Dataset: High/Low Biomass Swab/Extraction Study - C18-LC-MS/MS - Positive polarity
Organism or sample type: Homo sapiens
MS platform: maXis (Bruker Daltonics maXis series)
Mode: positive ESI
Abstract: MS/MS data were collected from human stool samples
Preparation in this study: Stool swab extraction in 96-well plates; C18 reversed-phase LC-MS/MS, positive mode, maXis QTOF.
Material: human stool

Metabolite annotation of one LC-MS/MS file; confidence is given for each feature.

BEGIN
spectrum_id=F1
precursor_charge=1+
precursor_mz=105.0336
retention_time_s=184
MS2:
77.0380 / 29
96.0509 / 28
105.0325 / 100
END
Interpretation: Composition C7H5O+; not identified further. May be an in-source fragment. (p = 0.92).
Fragment ions: m/z 77.0380 C6H5+ loss of CO; m/z 105.0325 C7H5O+ (precursor)

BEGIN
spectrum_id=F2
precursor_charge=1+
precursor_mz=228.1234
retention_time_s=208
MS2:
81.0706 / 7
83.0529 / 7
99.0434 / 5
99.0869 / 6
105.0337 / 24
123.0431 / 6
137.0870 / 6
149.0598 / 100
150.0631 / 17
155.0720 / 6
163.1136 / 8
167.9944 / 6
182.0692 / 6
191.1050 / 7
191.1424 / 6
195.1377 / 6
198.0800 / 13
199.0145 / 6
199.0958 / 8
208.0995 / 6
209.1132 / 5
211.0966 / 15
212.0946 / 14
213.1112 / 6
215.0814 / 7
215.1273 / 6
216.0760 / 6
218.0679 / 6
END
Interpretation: Composition C11H18NO4+; not identified further. (p = 0.94).
Fragment ions: m/z 81.0706 C6H9+ loss of C5H9NO4; m/z 99.0434 C5H7O2+ loss of C6H11NO2; m/z 105.0337 C7H5O+ loss of C4H13NO3; m/z 123.0431 C7H7O2+ loss of C4H11NO2; m/z 149.0598 C9H9O2+ loss of C2H9NO2; m/z 199.0958 C10H15O4+ loss of CH3N; m/z 211.0966 C11H15O4+ loss of NH3

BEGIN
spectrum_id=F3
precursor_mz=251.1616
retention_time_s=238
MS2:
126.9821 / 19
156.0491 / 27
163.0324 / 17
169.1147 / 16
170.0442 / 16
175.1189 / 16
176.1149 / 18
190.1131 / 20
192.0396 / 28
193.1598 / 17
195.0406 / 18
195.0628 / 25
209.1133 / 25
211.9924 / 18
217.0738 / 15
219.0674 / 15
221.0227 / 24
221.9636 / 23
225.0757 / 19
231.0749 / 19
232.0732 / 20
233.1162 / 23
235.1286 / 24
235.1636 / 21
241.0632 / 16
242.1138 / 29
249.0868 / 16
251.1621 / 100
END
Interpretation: Not annotated.

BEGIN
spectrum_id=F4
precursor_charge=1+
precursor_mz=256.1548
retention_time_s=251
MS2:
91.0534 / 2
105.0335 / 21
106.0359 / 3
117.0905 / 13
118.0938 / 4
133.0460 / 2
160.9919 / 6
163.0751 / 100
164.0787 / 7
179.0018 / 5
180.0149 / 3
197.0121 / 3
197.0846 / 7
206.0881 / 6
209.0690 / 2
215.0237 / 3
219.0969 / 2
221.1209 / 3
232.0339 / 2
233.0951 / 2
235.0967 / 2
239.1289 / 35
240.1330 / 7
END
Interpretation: Likely formula C13H18O4 ([M+NH4]+, ion C13H22NO4+). Class: Benzene and substituted derivatives. (p = 0.96).
Possible structures for C13H18O4 [M+NH4]+ (probability): 28% 1-(2-hydroxypropoxy)propan-2-yl benzoate, CC(O)COCC(C)OC(=O)c1ccccc1; 9% 1-(1-hydroxypropan-2-yloxy)propan-2-yl benzoate, CC(CO)OCC(C)OC(=O)c1ccccc1; 7% 2-(2-hydroxypropoxy)propyl benzoate, CC(O)COC(C)COC(=O)c1ccccc1; 3% 2-(1-hydroxypropan-2-yloxy)propyl benzoate, CC(CO)OC(C)COC(=O)c1ccccc1; 53% something else
Fragment ions: m/z 105.0335 C7H5O+ loss of C6H17NO3; m/z 117.0905 C6H13O2+ loss of C7H9NO2; m/z 163.0751 C10H11O2+ loss of C3H11NO2; m/z 239.1289 C13H19O4+ loss of NH3

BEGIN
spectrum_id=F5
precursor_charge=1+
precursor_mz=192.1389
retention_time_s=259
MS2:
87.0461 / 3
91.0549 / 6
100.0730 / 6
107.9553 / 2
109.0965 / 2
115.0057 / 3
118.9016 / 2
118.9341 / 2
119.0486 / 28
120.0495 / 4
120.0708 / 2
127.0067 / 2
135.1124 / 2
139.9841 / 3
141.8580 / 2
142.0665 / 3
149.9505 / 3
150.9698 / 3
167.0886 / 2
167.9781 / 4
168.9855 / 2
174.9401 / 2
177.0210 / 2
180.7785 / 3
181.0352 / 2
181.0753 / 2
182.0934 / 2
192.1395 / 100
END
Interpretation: Composition C12H18NO+; not identified further. Class: Benzene and substituted derivatives. (p = 1.00).
Fragment ions: m/z 91.0549 C7H7+ loss of C5H11NO; m/z 119.0486 C8H7O+ loss of C4H11N; m/z 192.1395 C12H18NO+ (precursor)

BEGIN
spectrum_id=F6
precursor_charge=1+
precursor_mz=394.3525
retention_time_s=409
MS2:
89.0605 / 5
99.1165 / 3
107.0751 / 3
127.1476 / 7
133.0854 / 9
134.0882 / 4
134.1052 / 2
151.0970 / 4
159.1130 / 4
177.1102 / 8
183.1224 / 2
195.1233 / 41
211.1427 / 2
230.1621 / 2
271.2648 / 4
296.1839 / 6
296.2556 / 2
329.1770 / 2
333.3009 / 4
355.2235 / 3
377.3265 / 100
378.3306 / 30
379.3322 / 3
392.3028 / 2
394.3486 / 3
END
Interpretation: Likely formula C21H44O5 ([M+NH4]+, ion C21H48NO5+). Class: Organooxygen compounds. (p = 0.96).
Possible structures for C21H44O5 [M+NH4]+ (probability): 24% 2-[2-[2-(2-tridecoxyethoxy)ethoxy]ethoxy]ethanol, CCCCCCCCCCCCCOCCOCCOCCOCCO; 10% 2-[2-[2-[2-(11-methyldodecoxy)ethoxy]ethoxy]ethoxy]ethanol, CC(C)CCCCCCCCCCOCCOCCOCCOCCO; 3% CCCCCCCCCC(C)CCOCCOCCOCCOCCO (in silico); 63% something else
Fragment ions: m/z 127.1476 C9H19+; m/z 151.0970 C6H15O4+; m/z 195.1233 C8H19O5+ loss of C13H29N; m/z 377.3265 C21H45O5+ loss of NH3; m/z 394.3486 C21H48NO5+ (precursor)

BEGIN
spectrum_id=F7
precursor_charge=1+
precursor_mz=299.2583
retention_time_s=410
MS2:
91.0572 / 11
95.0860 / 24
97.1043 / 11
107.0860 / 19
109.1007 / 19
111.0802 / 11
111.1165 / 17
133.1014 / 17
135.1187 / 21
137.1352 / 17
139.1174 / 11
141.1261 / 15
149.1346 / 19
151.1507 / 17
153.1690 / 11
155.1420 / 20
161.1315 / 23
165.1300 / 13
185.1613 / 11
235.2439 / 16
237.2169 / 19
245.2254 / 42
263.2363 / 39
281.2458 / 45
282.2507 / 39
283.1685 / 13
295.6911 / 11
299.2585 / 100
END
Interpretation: Composition C18H35O3+; not identified further. (p = 0.99).
Fragment ions: m/z 95.0860 C7H11+; m/z 107.0860 C8H11+ loss of C10H24O3; m/z 109.1007 C8H13+ loss of C10H22O3; m/z 111.0802 C7H11O+ loss of C11H24O2; m/z 111.1165 C8H15+ loss of C10H20O3; m/z 133.1014 C10H13+ loss of C8H22O3; m/z 141.1261 C9H17O+ loss of C9H18O2; m/z 155.1420 C10H19O+ loss of C8H16O2; m/z 161.1315 C12H17+ loss of C6H18O3; m/z 235.2439 C17H31+ loss of CH2O2 + H2O; m/z 245.2254 C18H29+ loss of 3 H2O; m/z 263.2363 C18H31O+ loss of 2 H2O; m/z 281.2458 C18H33O2+ loss of H2O; m/z 299.2585 C18H35O3+ (precursor)

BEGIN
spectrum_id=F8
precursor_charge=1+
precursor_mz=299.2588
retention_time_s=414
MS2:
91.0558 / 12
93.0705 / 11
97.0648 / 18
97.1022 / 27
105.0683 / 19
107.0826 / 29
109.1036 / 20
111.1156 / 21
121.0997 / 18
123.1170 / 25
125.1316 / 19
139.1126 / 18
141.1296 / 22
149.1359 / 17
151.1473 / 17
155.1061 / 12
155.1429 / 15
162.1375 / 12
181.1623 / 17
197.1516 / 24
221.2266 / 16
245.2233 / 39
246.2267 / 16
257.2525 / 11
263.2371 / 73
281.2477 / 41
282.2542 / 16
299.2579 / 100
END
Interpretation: Composition C18H35O3+; not identified further. (p = 0.99).
Fragment ions: m/z 91.0558 C7H7+; m/z 93.0705 C7H9+; m/z 97.0648 C6H9O+; m/z 97.1022 C7H13+; m/z 111.1156 C8H15+ loss of C10H20O3; m/z 123.1170 C9H15+ loss of C9H20O3; m/z 125.1316 C9H17+ loss of C9H18O3; m/z 139.1126 C9H15O+ loss of C9H20O2; m/z 151.1473 C11H19+ loss of C7H16O3; m/z 155.1061 C9H15O2+ loss of C9H20O; m/z 155.1429 C10H19O+ loss of C8H16O2; m/z 221.2266 C16H29+ loss of C2H6O3; m/z 263.2371 C18H31O+ loss of 2 H2O; m/z 281.2477 C18H33O2+ loss of H2O; m/z 299.2579 C18H35O3+ (precursor)

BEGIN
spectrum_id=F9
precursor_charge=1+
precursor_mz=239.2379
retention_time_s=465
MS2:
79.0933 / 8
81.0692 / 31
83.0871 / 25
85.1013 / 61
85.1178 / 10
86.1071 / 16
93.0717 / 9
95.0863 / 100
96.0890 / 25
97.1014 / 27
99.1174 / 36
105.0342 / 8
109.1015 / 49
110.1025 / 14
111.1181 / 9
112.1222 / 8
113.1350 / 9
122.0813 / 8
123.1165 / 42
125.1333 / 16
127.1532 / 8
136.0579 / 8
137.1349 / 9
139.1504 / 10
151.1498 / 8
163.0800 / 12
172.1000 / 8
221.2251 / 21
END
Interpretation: Composition C16H31O+; not identified further. (p = 1.00).
Fragment ions: m/z 81.0692 C6H9+ loss of C10H22O; m/z 83.0871 C6H11+ loss of C10H20O; m/z 85.1013 C6H13+ loss of C10H18O; m/z 95.0863 C7H11+ loss of C9H20O; m/z 97.1014 C7H13+ loss of C9H18O; m/z 99.1174 C7H15+ loss of C9H16O; m/z 109.1015 C8H13+ loss of C8H18O; m/z 111.1181 C8H15+ loss of C8H16O; m/z 123.1165 C9H15+ loss of C7H16O; m/z 125.1333 C9H17+ loss of C7H14O; m/z 221.2251 C16H29+ loss of H2O

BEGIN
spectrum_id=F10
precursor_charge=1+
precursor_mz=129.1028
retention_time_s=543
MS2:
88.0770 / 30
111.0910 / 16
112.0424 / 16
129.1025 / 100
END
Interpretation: Composition C6H13N2O+; not identified further. (p = 0.98).
Fragment ions: m/z 88.0770 C4H10NO+ loss of C2H3N; m/z 111.0910 C6H11N2+ loss of H2O; m/z 129.1025 C6H13N2O+ (precursor)
